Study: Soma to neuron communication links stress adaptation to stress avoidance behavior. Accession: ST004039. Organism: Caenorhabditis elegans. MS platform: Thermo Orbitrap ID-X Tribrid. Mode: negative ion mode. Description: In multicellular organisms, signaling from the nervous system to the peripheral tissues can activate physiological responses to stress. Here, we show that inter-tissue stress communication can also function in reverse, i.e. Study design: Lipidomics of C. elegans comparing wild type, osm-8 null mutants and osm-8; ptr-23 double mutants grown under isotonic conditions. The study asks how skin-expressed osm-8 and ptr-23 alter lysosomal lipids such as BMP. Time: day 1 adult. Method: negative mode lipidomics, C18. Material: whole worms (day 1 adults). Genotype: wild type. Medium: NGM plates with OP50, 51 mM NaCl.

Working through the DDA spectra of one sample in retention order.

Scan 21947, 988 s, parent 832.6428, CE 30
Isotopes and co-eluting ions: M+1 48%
- tall, above 30% of base peak: 281.2486 [C18H33O2-] 758.6096
- medium, 10-30%: 759.6333
- short, below 10%: 494.3602 [C25H53NO6P-] 282.2512 168.0430 476.3503
Interpretation: Likely formula C44H88NO7P ([M+CH3COO]-, ion C46H91NO9P-). Class: Glycerophospholipids. Confidence 0.96.

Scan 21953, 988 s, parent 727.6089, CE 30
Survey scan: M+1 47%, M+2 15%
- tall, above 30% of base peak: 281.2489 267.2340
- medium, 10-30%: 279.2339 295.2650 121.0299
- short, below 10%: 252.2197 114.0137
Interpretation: Unassigned.

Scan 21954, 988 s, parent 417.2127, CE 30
- tall, above 30% of base peak: 59.0139 [C2H3O2-]
- medium, 10-30%: 87.0087 [C3H3O3-]
- short, below 10%: 113.0608 [C6H9O2-] 357.1917 [C18H29O7- (loss of C2H4O2)]
Interpretation: Composition C20H33O9-; not identified further. Confidence 0.97.

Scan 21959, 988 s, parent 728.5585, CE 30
- tall, above 30% of base peak: 281.2486 [C18H33O2-]
- medium, 10-30%: 267.2328 279.2326 [C18H31O2-] 728.5640 [precursor] 295.2642
- short, below 10%: 282.2506 464.3153 [C23H47NO6P-] 255.2339 140.0128 [C2H7NO4P-] 281.2087
Interpretation: [M-H]- of C41H80NO7P. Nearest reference: PE O-36:2; the fit is partial. (ether phosphatidylethanolamine)

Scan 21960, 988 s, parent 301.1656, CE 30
- tall, above 30% of base peak: 59.0139 [C2H3O2-]
- medium, 10-30%: 301.1652 [precursor] 99.0452 [C5H7O2-] 121.0291 [C7H5O2-] 120.8704 65.9799 269.0848
Interpretation: Composition C15H25O6-; not identified further. Confidence 0.99.

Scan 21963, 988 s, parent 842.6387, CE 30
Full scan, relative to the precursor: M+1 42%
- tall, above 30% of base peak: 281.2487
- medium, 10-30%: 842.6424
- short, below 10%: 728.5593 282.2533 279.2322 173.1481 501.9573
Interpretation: Unassigned.

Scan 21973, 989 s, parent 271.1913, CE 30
- tall, above 30% of base peak: 271.1918 [precursor] 87.0087 [C3H3O3-] 59.0138 [C2H3O2-] 57.9028
Interpretation: Composition C15H27O4-; not identified further. Confidence 0.98.

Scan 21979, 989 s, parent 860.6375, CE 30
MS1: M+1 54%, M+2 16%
- tall, above 30% of base peak: 283.2643 [C18H35O2-] 295.2640 [C19H35O2-] 267.2332 [C17H31O2-] 311.2956 [C20H39O2-] 786.6005 [C44H85NO8P- (loss of C3H6O2)]
- medium, 10-30%: 787.6114
- short, below 10%: 168.0434 [C4H11NO4P-] 281.2488 [C18H33O2-] 284.2687 520.3445
Interpretation: [M+CH3COO]- of PC 37:1, C45H88NO8P (rule-based lipid annotation).

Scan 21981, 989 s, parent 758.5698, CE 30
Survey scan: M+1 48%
- tall, above 30% of base peak: 281.2486 [C18H33O2-] 295.2641 [C19H35O2-] 309.2798 [C20H37O2-] 283.2641 [C18H35O2-]
- medium, 10-30%: 269.2484 [C17H33O2-] 297.2798 [C19H37O2-] 758.5726 [precursor] 267.2330 [C17H31O2-] 140.0114 [C2H7NO4P-]
- short, below 10%: 296.2668
Interpretation: PE 37:1, C42H82NO8P, [M-H]-; phosphatidylethanolamine by its class-specific fragments.

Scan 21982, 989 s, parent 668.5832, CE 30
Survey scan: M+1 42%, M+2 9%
- tall, above 30% of base peak: 608.5629 [C38H74NO4- (loss of C2H4O2)]
- medium, 10-30%: 609.5665
- short, below 10%: 366.3380 [C23H44NO2-] 254.2487 [C16H32NO-] 295.3011 [C20H39O-] 560.5419 [C37H70NO2-] 341.3064 590.5524 382.3336 340.3210
Interpretation: Composition C40H78NO6-; not identified further. Confidence 1.00.

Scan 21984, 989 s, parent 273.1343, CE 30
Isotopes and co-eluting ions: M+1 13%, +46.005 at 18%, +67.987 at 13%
- tall, above 30% of base peak: 273.1351 [precursor] 59.0139 [C2H3O2-] 213.0775 [C10H13O5- (loss of C3H8O)] 87.0088 [C3H3O3-] 57.0346 [C3H5O-]
- medium, 10-30%: 170.2182 80.1085 169.0874 [C9H13O3-] 219.8664
Interpretation: Composition C13H21O6-; not identified further. Confidence 1.00.

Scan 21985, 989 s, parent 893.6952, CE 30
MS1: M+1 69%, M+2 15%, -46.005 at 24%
- tall, above 30% of base peak: 819.6606 [C45H92N2O8P- (loss of C3H6O2)] 168.0429 [C4H11NO4P-]
- medium, 10-30%: 820.6596
- short, below 10%: 281.2461 282.2534 236.1958 648.9608
Interpretation: Composition C48H98N2O10P-; not identified further. Confidence 0.95.

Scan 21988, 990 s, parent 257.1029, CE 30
- tall, above 30% of base peak: 87.0089 [C3H3O3-] 257.1049 [precursor] 137.0607 [C8H9O2-] 153.0924 [C9H13O2-] 230.1918 59.0140 [C2H3O2-] 197.0827 [C10H13O4- (loss of C2H4O2)] 210.9109
Interpretation: Composition C12H17O6-; not identified further. Confidence 0.98.

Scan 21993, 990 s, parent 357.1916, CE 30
- tall, above 30% of base peak: 59.0138 [C2H3O2-] 87.0091 [C3H3O3-] 357.1898 [precursor] 143.0715 [C7H11O3-]
- medium, 10-30%: 101.0334 322.9955 297.2439
Interpretation: Composition C18H29O7-; not identified further. Confidence 0.98.

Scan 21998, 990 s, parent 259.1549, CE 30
- tall, above 30% of base peak: 87.0086 [C3H3O3-] 59.0138 [C2H3O2-] 259.1565 [precursor]
- medium, 10-30%: 57.0345 [C3H5O-] 99.0451 [C5H7O2-] 143.0724 113.0611 [C6H9O2-] 145.0502 [C6H9O4-] 73.0295 [C3H5O2-]
Interpretation: Composition C13H23O5-; not identified further. Confidence 1.00.

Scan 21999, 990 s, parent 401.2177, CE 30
- tall, above 30% of base peak: 59.0137 [C2H3O2-]
- medium, 10-30%: 222.9847 65.9596 65.9542 57.0342 [C3H5O-]
Interpretation: Composition C20H33O8-; not identified further. Confidence 1.00.

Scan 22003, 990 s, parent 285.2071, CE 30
- tall, above 30% of base peak: 59.0137 [C2H3O2-] 285.2073 [precursor]
- medium, 10-30%: 87.0086 [C3H3O3-] 267.1936 97.0664 [C6H9O-]
Interpretation: Composition C16H29O4-; not identified further. Confidence 1.00.

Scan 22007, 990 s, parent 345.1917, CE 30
- tall, above 30% of base peak: 59.0137 [C2H3O2-] 87.0086 [C3H3O3-]
- medium, 10-30%: 113.0608 [C6H9O2-] 106.9715
Interpretation: Composition C17H29O7-; not identified further. Confidence 0.97.

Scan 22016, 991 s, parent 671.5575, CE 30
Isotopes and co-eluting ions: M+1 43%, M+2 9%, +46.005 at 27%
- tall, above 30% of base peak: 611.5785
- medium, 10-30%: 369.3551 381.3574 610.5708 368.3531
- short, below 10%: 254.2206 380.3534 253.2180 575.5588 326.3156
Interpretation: Not annotated.

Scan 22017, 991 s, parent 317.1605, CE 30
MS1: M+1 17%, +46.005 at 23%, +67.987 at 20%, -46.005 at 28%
- tall, above 30% of base peak: 59.0138 [C2H3O2-] 99.0453 [C5H7O2-] 317.1602 [precursor] 87.0087 [C3H3O3-]
- medium, 10-30%: 57.0348 [C3H5O-] 113.0608 [C6H9O2-] 197.1879 307.7059 53.9406 169.2138
Interpretation: Composition C15H25O7-; not identified further. Confidence 0.92.

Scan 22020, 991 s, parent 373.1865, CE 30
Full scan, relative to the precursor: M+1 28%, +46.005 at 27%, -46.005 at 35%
- tall, above 30% of base peak: 59.0139 [C2H3O2-]
- medium, 10-30%: 57.0346 [C3H5O-] 87.0087 [C3H3O3-] 111.8587 136.1577
Interpretation: Composition C18H29O8-; not identified further. Confidence 0.90.

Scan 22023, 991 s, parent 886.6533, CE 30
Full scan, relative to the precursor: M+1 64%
- tall, above 30% of base peak: 279.2330 [C18H31O2-] 281.2484 [C18H33O2-] 325.3104 [C21H41O2-] 812.6207
- medium, 10-30%: 309.2784 295.2639 [C19H35O2-] 562.2861
- short, below 10%: 813.6331 704.3358 322.1744
Interpretation: Level 3: PC 18:2_21:0 | C47H90NO8P | [M+CH3COO]-.

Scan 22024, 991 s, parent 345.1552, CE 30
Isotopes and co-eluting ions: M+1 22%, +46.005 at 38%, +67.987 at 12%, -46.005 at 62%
- tall, above 30% of base peak: 59.0139 [C2H3O2-]
- medium, 10-30%: 87.0089 [C3H3O3-] 113.0614 [C6H9O2-] 345.1559 [precursor] 57.0346 [C3H5O-] 112.9814 309.2544
Interpretation: Composition C16H25O8-; not identified further. Confidence 0.97.

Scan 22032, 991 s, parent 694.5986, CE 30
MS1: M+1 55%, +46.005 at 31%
- tall, above 30% of base peak: 634.5770 [C40H76NO4- (loss of C2H4O2)]
- medium, 10-30%: 647.2767 660.8048 113.9845
Interpretation: Composition C42H80NO6-; not identified further. Confidence 0.90.

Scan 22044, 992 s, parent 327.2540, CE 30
- tall, above 30% of base peak: 327.2557 [precursor] 59.0138 [C2H3O2-]
- medium, 10-30%: 125.0605 [C7H9O2-] 113.0595
Interpretation: Composition C19H35O4-; not identified further. Confidence 0.98.

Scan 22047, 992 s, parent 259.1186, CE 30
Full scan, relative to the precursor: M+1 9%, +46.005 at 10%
- tall, above 30% of base peak: 259.1194 [precursor] 87.0087 [C3H3O3-] 59.0138 [C2H3O2-]
- medium, 10-30%: 99.0456 [C5H7O2-] 228.2616 162.9137
Interpretation: Best ion formula, uncertain: C12H19O6-. Confidence 0.90.
Possible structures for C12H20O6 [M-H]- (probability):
8-[(2S,4S)-2,4-dihydroxy-3-oxooxolan-2-yl]octanoic acid, O=C(O)CCCCCCCC1(O)OCC(O)C1=O (0.18)
CC1(C)C(=O)C1(O)C1(O)C(C)(C)C1(O)C(O)CO (0.03)
other (0.79)

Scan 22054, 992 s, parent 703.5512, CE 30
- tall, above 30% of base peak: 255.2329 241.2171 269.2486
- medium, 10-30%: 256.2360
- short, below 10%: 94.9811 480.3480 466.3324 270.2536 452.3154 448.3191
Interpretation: No confident match or formula.

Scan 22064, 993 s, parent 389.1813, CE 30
- tall, above 30% of base peak: 59.0138 [C2H3O2-]
- short, below 10%: 113.0606 [C6H9O2-] 87.0087 [C3H3O3-] 118.0752 72.8914 341.7317 178.1405 243.9365
Interpretation: Composition C18H29O9-; not identified further. Confidence 0.98.

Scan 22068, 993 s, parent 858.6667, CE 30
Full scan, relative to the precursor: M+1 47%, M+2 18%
- tall, above 30% of base peak: 798.6456 [C46H88NO9- (loss of C2H4O2)] 618.5887 636.5922 [C40H78NO4-] 119.0357 [C4H7O4-]
- medium, 10-30%: 101.0247 [C4H5O3-] 113.0244 [C5H5O3-] 799.6584 295.2645 [C19H35O2-] 281.2499 179.0566 [C6H11O6-]
Interpretation: Likely formula C46H89NO9 ([M+CH3COO]-, ion C48H92NO11-). Class: Fatty Acyls. Confidence 0.99.

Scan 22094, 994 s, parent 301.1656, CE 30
- tall, above 30% of base peak: 59.0139 [C2H3O2-] 87.0082 [C3H3O3-]
Interpretation: Composition C15H25O6-; not identified further. Confidence 1.00.

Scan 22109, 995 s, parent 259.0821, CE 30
- tall, above 30% of base peak: 87.0088 [C3H3O3-] 59.0140 [C2H3O2-] 57.0348 [C3H5O-]
Interpretation: Composition C11H15O7-; not identified further. Confidence 0.99.

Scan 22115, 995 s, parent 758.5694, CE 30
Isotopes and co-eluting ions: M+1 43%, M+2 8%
- tall, above 30% of base peak: 281.2487 [C18H33O2-] 297.2799 [C19H37O2-] 295.2643 [C19H35O2-]
- medium, 10-30%: 758.5708 [precursor]
- short, below 10%: 283.2643 [C18H35O2-] 267.2330 [C17H31O2-] 282.2521 148.9524 140.0118 [C2H7NO4P-] 494.3254
Interpretation: phosphatidylethanolamine; PE 18:1_19:0; C42H82NO8P; [M-H]-. Double-bond positions are not determined.

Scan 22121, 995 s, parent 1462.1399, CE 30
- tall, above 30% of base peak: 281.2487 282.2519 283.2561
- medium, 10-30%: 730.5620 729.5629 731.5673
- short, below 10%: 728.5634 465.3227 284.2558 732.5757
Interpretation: Not annotated.

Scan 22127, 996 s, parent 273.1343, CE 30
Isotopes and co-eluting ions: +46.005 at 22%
- tall, above 30% of base peak: 273.1351 [precursor] 213.0778 [C10H13O5- (loss of C3H8O)] 59.0138 [C2H3O2-] 87.0089 [C3H3O3-]
Interpretation: Composition C13H21O6-; not identified further. Confidence 0.99.

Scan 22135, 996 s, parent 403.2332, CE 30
- tall, above 30% of base peak: 59.0139 [C2H3O2-] 113.0607 [C6H9O2-] 97.0659 [C6H9O-] 80.9626
Interpretation: Composition C20H35O8-; not identified further. Confidence 0.91.

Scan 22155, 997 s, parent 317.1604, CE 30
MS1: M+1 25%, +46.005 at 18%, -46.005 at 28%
- tall, above 30% of base peak: 59.0140 [C2H3O2-] 99.0452 [C5H7O2-] 317.1601 [precursor] 87.0093 [C3H3O3-]
- medium, 10-30%: 283.6923
Interpretation: Composition C15H25O7-; not identified further. Confidence 0.93.

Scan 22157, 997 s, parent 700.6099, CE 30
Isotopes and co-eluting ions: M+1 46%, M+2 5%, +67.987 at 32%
- tall, above 30% of base peak: 640.5889 [C39H78NO5- (loss of C2H4O2)]
- medium, 10-30%: 355.3219 [C22H43O3-] 641.5932
- short, below 10%: 398.3635 [C24H48NO3-] 410.3647 [C25H48NO3-] 309.3168 253.2165 354.3388 622.5774 91.0038
Interpretation: [M+CH3COO]- of Cer 39:0;O4, C39H79NO5. Confidence 0.96.

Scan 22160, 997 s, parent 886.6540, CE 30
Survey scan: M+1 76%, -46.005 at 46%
- tall, above 30% of base peak: 279.2328 [C18H31O2-] 295.2643 [C19H35O2-] 309.2802 [C20H37O2-] 812.6136 281.2484 [C18H33O2-] 325.3126
- medium, 10-30%: 562.2827
- short, below 10%: 168.0447 [C11H6NO-] 351.0169 112.1304
Interpretation: [M+CH3COO]- of PC 39:2, C47H90NO8P (rule-based lipid annotation).
